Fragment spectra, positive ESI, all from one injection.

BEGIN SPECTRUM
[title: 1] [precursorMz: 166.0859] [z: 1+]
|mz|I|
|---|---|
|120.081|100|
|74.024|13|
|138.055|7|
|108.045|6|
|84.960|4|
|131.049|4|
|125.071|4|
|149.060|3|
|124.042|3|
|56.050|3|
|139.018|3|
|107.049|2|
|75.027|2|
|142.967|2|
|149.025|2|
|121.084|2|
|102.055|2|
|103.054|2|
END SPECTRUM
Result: The ion is C9H12NO2+. (p = 1.00). It comes off at 168 s.
Annotated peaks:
  138.055: C7H8NO2+ loss of C2H4
  120.081: C8H10N+ loss of CH2O2
  108.045: C6H6NO+ loss of C3H6O
  74.024: C2H4NO2+ loss of C7H8

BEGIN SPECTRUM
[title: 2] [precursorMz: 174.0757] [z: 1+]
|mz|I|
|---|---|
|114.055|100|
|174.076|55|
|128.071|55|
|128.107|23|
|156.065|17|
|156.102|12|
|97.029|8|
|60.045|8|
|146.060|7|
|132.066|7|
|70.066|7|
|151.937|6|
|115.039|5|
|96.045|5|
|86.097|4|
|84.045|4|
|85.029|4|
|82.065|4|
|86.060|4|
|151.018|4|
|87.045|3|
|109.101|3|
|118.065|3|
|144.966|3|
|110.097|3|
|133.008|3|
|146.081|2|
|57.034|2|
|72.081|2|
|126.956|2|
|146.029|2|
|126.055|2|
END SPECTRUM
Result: The ion is C7H12NO4+. (p = 1.00). It comes off at 144 s.
Annotated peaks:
  174.076: precursor
  156.065: C7H10NO3+ loss of H2O
  132.066: C5H10NO3+ loss of C2H2O
  128.071: C6H10NO2+ loss of CH2O2
  115.039: C5H7O3+ loss of C2H5NO
  114.055: C5H8NO2+ loss of C2H4O2
  97.029: C5H5O2+ loss of C2H7NO2
  96.045: C5H6NO+ loss of C2H6O3
  86.097: C5H12N+ loss of C2O4
  85.029: C4H5O2+ loss of C3H7NO2
  84.045: C4H6NO+ loss of C3H6O3
  70.066: C4H8N+
  60.045: C2H6NO+
Possible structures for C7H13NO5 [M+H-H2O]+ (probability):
  N-[(2S,3S,4R)-1,2,4-trihydroxy-5-oxopentan-3-yl]acetamide, CC(=O)NC(C(O)C=O)C(O)CO, p=24%
  none of these, p=76%

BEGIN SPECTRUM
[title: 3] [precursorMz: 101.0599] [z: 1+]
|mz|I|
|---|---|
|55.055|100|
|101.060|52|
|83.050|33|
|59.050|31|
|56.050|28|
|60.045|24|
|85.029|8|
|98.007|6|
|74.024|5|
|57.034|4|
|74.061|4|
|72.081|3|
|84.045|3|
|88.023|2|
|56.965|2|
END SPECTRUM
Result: Likely formula C5H8O2 ([M+H]+, ion C5H9O2+). (p = 0.95). It comes off at 122 s.
Annotated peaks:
  101.060: precursor
  85.029: C4H5O2+ loss of CH4
  83.050: C5H7O+ loss of H2O
  59.050: C3H7O+ loss of C2H2O
  57.034: C3H5O+ loss of C2H4O
  55.055: C4H7+ loss of CH2O2
Possible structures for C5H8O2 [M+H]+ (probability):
  5-valerolactone, O=C1CCCCO1, p=48%
  4-pentenoic acid, C=CCCC(=O)O, p=5%
  Gamma-Valerolactone, CC1CCC(=O)O1, p=5%
  Glutaraldehyde, O=CCCCC=O, p=3%
  none of these, p=39%

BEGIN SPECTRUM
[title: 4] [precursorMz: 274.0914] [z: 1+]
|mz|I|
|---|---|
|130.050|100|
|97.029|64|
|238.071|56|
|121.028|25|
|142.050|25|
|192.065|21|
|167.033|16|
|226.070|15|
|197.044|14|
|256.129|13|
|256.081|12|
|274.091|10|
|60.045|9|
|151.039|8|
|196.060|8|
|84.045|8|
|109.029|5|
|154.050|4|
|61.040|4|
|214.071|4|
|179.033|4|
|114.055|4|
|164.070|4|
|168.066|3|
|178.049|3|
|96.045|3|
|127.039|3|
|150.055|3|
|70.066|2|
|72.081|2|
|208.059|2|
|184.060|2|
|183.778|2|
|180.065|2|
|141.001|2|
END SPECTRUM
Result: The ion is C11H16NO7+. (p = 1.00). It comes off at 141 s.
Annotated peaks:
  274.091: precursor
  256.081: C11H14NO6+ loss of H2O
  238.071: C11H12NO5+ loss of 2 H2O
  226.070: C10H12NO5+ loss of CH4O2
  197.044: C9H9O5+ loss of C2H7NO2
  196.060: C9H10NO4+ loss of C2H6O3
  192.065: C10H10NO3+ loss of CH6O4
  167.033: C8H7O4+
  154.050: C7H8NO3+
  151.039: C8H7O3+
  142.050: C6H8NO3+
  130.050: C5H8NO3+
  121.028: C7H5O2+
  109.029: C6H5O2+
  97.029: C5H5O2+
  84.045: C4H6NO+
  60.045: C2H6NO+

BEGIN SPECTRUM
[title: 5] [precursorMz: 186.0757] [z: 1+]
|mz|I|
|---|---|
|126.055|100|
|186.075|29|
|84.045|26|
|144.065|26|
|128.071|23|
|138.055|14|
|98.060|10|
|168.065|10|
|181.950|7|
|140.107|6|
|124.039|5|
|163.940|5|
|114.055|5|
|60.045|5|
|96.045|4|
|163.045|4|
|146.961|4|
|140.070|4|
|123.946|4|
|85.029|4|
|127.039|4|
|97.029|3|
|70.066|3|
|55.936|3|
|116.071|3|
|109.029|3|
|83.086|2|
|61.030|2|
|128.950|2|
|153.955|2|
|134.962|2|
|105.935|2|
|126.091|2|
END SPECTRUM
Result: The ion is C8H12NO4+. (p = 1.00). It comes off at 128 s.
Annotated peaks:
  186.075: precursor
  168.065: C8H10NO3+ loss of H2O
  144.065: C6H10NO3+ loss of C2H2O
  140.070: C7H10NO2+ loss of CH2O2
  138.055: C7H8NO2+ loss of CH4O2
  128.071: C6H10NO2+ loss of C2H2O2
  126.055: C6H8NO2+ loss of C2H4O2
  124.039: C6H6NO2+ loss of C2H6O2
  114.055: C5H8NO2+ loss of C3H4O2
  98.060: C5H8NO+ loss of C3H4O3
  96.045: C5H6NO+ loss of C3H6O3
  85.029: C4H5O2+
  84.045: C4H6NO+
  60.045: C2H6NO+

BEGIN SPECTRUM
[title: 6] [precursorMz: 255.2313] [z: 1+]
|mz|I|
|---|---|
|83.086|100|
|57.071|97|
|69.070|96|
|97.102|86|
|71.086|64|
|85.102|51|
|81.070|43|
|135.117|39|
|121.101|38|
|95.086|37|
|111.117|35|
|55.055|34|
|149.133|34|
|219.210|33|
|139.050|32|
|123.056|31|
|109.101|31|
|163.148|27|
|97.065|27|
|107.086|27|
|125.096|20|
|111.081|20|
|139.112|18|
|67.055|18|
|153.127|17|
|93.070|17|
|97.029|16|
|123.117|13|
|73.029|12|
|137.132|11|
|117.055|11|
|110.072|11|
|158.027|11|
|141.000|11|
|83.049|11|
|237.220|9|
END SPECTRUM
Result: The ion is C16H31O2+. (p = 1.00). It comes off at 140 s.
Annotated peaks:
  219.210: C16H27+ loss of 2 H2O
  153.127: C10H17O+
  139.112: C9H15O+
  137.132: C10H17+
  135.117: C10H15+
  125.096: C8H13O+
  123.117: C9H15+
  121.101: C9H13+
  111.117: C8H15+
  111.081: C7H11O+
  109.101: C8H13+
  107.086: C8H11+
  97.102: C7H13+
  97.065: C6H9O+
  95.086: C7H11+
  93.070: C7H9+
  85.102: C6H13+
  83.086: C6H11+
  83.049: C5H7O+
  81.070: C6H9+
  73.029: C3H5O2+
  71.086: C5H11+
  69.070: C5H9+
  67.055: C5H7+
  57.071: C4H9+
  55.055: C4H7+

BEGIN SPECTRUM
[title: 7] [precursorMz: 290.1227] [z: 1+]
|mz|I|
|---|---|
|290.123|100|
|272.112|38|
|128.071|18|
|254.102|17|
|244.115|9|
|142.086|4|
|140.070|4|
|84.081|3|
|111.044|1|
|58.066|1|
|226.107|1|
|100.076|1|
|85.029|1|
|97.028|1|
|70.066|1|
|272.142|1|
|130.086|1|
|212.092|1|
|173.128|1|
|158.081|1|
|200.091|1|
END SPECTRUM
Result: The ion is C12H20NO7+. (p = 0.99). It comes off at 174 s.
Annotated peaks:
  290.123: precursor
  272.112: C12H18NO6+ loss of H2O
  254.102: C12H16NO5+ loss of 2 H2O
  142.086: C7H12NO2+
  140.070: C7H10NO2+
  128.071: C6H10NO2+
  84.081: C5H10N+

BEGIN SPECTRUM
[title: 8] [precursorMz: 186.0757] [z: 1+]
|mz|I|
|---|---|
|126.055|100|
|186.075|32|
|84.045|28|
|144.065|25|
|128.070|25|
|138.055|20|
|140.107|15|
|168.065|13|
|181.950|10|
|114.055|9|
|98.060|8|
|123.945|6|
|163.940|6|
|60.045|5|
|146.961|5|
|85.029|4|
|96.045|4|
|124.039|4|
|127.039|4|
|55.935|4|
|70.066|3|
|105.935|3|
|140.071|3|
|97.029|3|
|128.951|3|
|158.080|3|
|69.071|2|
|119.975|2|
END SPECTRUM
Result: The ion is C8H12NO4+. (p = 1.00). It comes off at 152 s.
Annotated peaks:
  186.075: precursor
  168.065: C8H10NO3+ loss of H2O
  144.065: C6H10NO3+ loss of C2H2O
  138.055: C7H8NO2+ loss of CH4O2
  128.070: C6H10NO2+ loss of C2H2O2
  126.055: C6H8NO2+ loss of C2H4O2
  124.039: C6H6NO2+ loss of C2H6O2
  114.055: C5H8NO2+ loss of C3H4O2
  98.060: C5H8NO+ loss of C3H4O3
  96.045: C5H6NO+ loss of C3H6O3
  85.029: C4H5O2+
  84.045: C4H6NO+
  60.045: C2H6NO+

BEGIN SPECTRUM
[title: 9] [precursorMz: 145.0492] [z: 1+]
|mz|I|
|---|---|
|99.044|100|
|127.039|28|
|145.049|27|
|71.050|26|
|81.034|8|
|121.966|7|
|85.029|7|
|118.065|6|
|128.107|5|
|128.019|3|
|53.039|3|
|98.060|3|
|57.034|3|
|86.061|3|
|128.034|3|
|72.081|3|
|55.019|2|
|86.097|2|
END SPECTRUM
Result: The ion is C6H9O4+. (p = 1.00). It comes off at 134 s.
Annotated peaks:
  145.049: precursor
  127.039: C6H7O3+ loss of H2O
  99.044: C5H7O2+ loss of CH2O2
  85.029: C4H5O2+ loss of C2H4O2
  81.034: C5H5O+ loss of CH2O2 + H2O
  71.050: C4H7O+ loss of C2H2O3

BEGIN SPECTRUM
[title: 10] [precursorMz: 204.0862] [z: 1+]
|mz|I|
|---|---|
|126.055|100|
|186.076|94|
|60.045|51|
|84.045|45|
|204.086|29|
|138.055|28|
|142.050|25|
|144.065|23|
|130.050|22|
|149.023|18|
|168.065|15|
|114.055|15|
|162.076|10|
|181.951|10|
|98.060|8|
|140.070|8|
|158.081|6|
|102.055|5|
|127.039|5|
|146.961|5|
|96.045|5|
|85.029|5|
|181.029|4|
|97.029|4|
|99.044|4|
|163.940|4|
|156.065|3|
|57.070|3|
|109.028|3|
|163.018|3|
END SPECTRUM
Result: The ion is C8H14NO5+. (p = 1.00). It comes off at 167 s.
Annotated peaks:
  204.086: precursor
  186.076: C8H12NO4+ loss of H2O
  168.065: C8H10NO3+ loss of 2 H2O
  162.076: C6H12NO4+ loss of C2H2O
  158.081: C7H12NO3+ loss of CH2O2
  144.065: C6H10NO3+ loss of C2H4O2
  142.050: C6H8NO3+ loss of C2H6O2
  140.070: C7H10NO2+ loss of CH2O2 + H2O
  138.055: C7H8NO2+ loss of CH6O3
  130.050: C5H8NO3+ loss of C3H6O2
  127.039: C6H7O3+ loss of C2H7NO2
  126.055: C6H8NO2+ loss of C2H6O3
  114.055: C5H8NO2+ loss of C3H6O3
  102.055: C4H8NO2+
  98.060: C5H8NO+
  96.045: C5H6NO+
  85.029: C4H5O2+
  84.045: C4H6NO+
  60.045: C2H6NO+

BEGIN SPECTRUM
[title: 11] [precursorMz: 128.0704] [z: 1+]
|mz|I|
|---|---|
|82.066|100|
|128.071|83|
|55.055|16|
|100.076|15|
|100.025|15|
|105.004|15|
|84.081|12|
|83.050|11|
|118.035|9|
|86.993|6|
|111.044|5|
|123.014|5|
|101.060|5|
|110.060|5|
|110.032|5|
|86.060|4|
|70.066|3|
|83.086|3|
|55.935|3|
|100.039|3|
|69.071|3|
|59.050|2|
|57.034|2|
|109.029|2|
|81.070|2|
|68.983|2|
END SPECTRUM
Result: The ion is C6H10NO2+. Class: Carboxylic acids and derivatives. (p = 1.00). It comes off at 144 s.
Annotated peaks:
  128.071: precursor
  111.044: C6H7O2+ loss of NH3
  110.060: C6H8NO+ loss of H2O
  101.060: C5H9O2+ loss of HCN
  100.076: C5H10NO+ loss of CO
  86.060: C4H8NO+ loss of C2H2O
  84.081: C5H10N+ loss of CO2
  83.050: C5H7O+ loss of CH3NO
  82.066: C5H8N+ loss of CH2O2
  55.055: C4H7+ loss of C2H3NO2

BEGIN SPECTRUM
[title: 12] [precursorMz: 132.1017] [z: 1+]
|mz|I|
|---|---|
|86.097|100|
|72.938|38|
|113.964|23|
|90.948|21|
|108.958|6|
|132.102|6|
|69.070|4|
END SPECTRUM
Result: Likely formula C6H13NO2 ([M+H]+, ion C6H14NO2+). Class: Carboxylic acids and derivatives. (p = 0.96). It comes off at 171 s.
Annotated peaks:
  132.102: precursor
  86.097: C5H12N+ loss of CH2O2
  69.070: C5H9+ loss of CH5NO2
Possible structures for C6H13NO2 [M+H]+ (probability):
  Isoleucine, CCC(C)C(N)C(=O)O, p=30%
  Leucine, CC(C)CC(N)C(=O)O, p=6%
  none of these, p=64%

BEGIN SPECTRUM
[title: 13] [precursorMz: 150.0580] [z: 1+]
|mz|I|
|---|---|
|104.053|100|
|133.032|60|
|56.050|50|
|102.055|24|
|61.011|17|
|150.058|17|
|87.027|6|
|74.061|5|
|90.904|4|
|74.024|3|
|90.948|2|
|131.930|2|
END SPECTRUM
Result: Methionine, C5H11NO2S, [M+H]+, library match (level 2). SMILES CSCCC(N)C(=O)O. Compound class: Organic acids and derivatives > Carboxylic acids and derivatives. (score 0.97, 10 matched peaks). It comes off at 162 s.
Annotated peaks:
  150.058: precursor
  133.032: C5H9O2S+ loss of NH3
  104.053: C4H10NS+ loss of CH2O2
  102.055: C4H8NO2+ loss of CH4S
  87.027: C4H7S+ loss of CH5NO2
  74.061: C3H8NO+ loss of C2H4OS
  74.024: C2H4NO2+ loss of C3H8S
  61.011: C2H5S+ loss of C3H7NO2
  56.050: C3H6N+ loss of C2H6O2S

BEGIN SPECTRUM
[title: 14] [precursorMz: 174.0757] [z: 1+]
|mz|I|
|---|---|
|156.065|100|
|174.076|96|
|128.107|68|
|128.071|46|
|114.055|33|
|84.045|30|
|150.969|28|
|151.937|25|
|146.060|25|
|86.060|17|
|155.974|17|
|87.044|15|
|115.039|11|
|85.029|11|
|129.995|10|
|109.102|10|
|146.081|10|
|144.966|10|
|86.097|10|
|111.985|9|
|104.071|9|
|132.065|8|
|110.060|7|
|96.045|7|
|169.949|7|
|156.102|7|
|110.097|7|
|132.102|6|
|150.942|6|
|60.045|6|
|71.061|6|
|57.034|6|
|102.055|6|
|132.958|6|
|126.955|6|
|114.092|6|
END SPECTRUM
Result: The ion is C7H12NO4+. (p = 1.00). It comes off at 168 s.
Annotated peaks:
  174.076: precursor
  156.065: C7H10NO3+ loss of H2O
  146.081: C6H12NO3+ loss of CO
  132.065: C5H10NO3+ loss of C2H2O
  128.071: C6H10NO2+ loss of CH2O2
  115.039: C5H7O3+ loss of C2H5NO
  114.055: C5H8NO2+ loss of C2H4O2
  110.060: C6H8NO+ loss of CH2O2 + H2O
  104.071: C4H10NO2+ loss of C3H2O2
  102.055: C4H8NO2+ loss of C3H4O2
  96.045: C5H6NO+ loss of C2H6O3
  87.044: C4H7O2+ loss of C3H5NO2
  86.097: C5H12N+ loss of C2O4
  86.060: C4H8NO+ loss of C3H4O3
  85.029: C4H5O2+ loss of C3H7NO2
  84.045: C4H6NO+ loss of C3H6O3
  60.045: C2H6NO+
  57.034: C3H5O+

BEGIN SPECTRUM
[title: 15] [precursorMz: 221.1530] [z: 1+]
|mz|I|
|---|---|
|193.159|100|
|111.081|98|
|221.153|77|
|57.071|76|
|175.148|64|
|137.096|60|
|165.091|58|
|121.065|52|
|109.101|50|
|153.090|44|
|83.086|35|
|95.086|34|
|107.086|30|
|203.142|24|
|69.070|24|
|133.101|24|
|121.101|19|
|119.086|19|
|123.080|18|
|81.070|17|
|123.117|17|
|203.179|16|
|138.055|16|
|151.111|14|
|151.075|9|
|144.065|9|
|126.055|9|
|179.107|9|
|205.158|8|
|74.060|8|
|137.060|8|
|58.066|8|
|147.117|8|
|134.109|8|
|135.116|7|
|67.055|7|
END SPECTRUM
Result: The ion is C14H21O2+. (p = 1.00). It comes off at 150 s.
Annotated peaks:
  221.153: precursor
  203.142: C14H19O+ loss of H2O
  193.159: C13H21O+ loss of CO
  179.107: C11H15O2+ loss of C3H6
  175.148: C13H19+ loss of CH2O2
  165.091: C10H13O2+ loss of C4H8
  153.090: C9H13O2+ loss of C5H8
  151.111: C10H15O+ loss of C4H6O
  151.075: C9H11O2+ loss of C5H10
  147.117: C11H15+ loss of C3H6O2
  137.096: C9H13O+ loss of C5H8O
  137.060: C8H9O2+ loss of C6H12
  135.116: C10H15+ loss of C4H6O2
  133.101: C10H13+ loss of C4H8O2
  123.117: C9H15+ loss of C5H6O2
  123.080: C8H11O+ loss of C6H10O
  121.101: C9H13+
  121.065: C8H9O+
  119.086: C9H11+
  111.081: C7H11O+
  109.101: C8H13+
  107.086: C8H11+
  95.086: C7H11+
  83.086: C6H11+
  81.070: C6H9+
  69.070: C5H9+
  67.055: C5H7+
  57.071: C4H9+

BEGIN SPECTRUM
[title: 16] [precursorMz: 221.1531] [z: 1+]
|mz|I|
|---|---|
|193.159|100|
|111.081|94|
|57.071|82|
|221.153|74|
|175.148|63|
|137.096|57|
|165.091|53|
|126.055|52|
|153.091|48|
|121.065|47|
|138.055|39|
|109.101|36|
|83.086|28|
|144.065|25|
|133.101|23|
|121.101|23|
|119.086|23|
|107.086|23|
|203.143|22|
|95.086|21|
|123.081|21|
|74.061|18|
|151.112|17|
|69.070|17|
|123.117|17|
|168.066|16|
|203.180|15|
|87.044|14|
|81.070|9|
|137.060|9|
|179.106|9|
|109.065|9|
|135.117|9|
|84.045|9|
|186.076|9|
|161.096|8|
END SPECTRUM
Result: The ion is C14H21O2+. (p = 1.00). It comes off at 122 s.
Annotated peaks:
  221.153: precursor
  203.143: C14H19O+ loss of H2O
  193.159: C13H21O+ loss of CO
  179.106: C11H15O2+ loss of C3H6
  175.148: C13H19+ loss of CH2O2
  165.091: C10H13O2+ loss of C4H8
  161.096: C11H13O+ loss of C3H8O
  153.091: C9H13O2+ loss of C5H8
  151.112: C10H15O+ loss of C4H6O
  137.096: C9H13O+ loss of C5H8O
  137.060: C8H9O2+ loss of C6H12
  135.117: C10H15+ loss of C4H6O2
  133.101: C10H13+ loss of C4H8O2
  123.117: C9H15+ loss of C5H6O2
  123.081: C8H11O+ loss of C6H10O
  121.101: C9H13+
  121.065: C8H9O+
  119.086: C9H11+
  111.081: C7H11O+
  109.101: C8H13+
  109.065: C7H9O+
  107.086: C8H11+
  95.086: C7H11+
  87.044: C4H7O2+
  83.086: C6H11+
  81.070: C6H9+
  69.070: C5H9+
  57.071: C4H9+

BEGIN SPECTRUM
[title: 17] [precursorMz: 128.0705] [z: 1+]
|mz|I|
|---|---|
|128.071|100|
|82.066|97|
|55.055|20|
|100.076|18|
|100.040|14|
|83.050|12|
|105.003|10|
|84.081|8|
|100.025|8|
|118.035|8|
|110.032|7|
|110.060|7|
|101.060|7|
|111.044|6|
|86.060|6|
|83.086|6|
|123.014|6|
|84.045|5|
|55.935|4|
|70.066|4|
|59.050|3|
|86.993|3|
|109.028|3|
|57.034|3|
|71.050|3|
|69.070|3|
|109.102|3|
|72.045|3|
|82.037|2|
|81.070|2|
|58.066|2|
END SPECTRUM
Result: The ion is C6H10NO2+. Class: Carboxylic acids and derivatives. (p = 1.00). It comes off at 167 s.
Annotated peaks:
  128.071: precursor
  111.044: C6H7O2+ loss of NH3
  110.060: C6H8NO+ loss of H2O
  101.060: C5H9O2+ loss of HCN
  100.076: C5H10NO+ loss of CO
  100.040: C4H6NO2+ loss of C2H4
  86.060: C4H8NO+ loss of C2H2O
  84.081: C5H10N+ loss of CO2
  84.045: C4H6NO+ loss of C2H4O
  83.050: C5H7O+ loss of CH3NO
  82.066: C5H8N+ loss of CH2O2
  70.066: C4H8N+ loss of C2H2O2
  55.055: C4H7+ loss of C2H3NO2

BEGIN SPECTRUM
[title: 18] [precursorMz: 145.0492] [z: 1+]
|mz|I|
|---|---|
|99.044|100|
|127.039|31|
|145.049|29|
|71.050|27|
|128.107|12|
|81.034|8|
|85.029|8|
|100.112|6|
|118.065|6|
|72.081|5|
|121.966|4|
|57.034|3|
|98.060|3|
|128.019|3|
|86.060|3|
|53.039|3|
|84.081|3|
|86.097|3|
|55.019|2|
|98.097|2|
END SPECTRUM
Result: The ion is C6H9O4+. (p = 1.00). It comes off at 158 s.
Annotated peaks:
  145.049: precursor
  127.039: C6H7O3+ loss of H2O
  99.044: C5H7O2+ loss of CH2O2
  85.029: C4H5O2+ loss of C2H4O2
  81.034: C5H5O+ loss of CH2O2 + H2O
  71.050: C4H7O+ loss of C2H2O3

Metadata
Organism or sample type: Mus musculus
Sample: treatment: high-fat diet
Study: The effect of Hyperoside in High-fat Fed mus on Metabolism
